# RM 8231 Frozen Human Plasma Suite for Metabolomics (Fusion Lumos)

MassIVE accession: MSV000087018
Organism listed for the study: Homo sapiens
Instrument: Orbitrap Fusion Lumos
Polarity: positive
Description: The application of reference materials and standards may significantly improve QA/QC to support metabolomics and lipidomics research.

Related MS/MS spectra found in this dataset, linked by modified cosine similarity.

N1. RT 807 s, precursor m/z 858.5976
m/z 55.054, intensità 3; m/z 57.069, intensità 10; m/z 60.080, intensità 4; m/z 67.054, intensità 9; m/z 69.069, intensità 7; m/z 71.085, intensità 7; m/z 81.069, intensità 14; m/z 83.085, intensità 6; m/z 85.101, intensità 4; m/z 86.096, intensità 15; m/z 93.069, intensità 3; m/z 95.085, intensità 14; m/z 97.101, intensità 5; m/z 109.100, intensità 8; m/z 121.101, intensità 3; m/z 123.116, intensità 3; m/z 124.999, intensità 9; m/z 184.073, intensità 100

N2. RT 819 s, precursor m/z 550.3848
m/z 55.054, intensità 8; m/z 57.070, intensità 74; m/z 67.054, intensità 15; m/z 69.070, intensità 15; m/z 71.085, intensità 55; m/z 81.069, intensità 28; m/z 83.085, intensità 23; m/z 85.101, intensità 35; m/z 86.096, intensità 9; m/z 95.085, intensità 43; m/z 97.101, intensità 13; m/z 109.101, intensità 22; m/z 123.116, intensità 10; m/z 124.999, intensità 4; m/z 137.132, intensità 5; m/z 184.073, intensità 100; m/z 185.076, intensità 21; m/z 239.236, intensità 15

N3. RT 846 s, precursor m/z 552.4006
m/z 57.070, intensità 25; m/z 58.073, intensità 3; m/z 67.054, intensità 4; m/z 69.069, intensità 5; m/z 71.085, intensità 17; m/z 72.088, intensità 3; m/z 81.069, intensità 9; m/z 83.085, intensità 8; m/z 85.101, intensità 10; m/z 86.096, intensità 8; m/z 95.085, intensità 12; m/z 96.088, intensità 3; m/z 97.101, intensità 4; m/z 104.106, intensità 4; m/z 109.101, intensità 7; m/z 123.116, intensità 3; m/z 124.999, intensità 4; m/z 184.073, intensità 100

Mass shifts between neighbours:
N3 = N2 +H2 (2.016)
N1 = N3 +C22H26O (306.197)

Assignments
N2: [M+H]+ of LPC 20:1, C28H56NO7P (rule-based lipid annotation).
N3: Level 3: LPC 20:0 | C28H58NO7P | [M+H]+.
N1: [M+H]+ of PC 42:8, C50H84NO8P (rule-based lipid annotation). Only the total of carbons and double bonds is known.
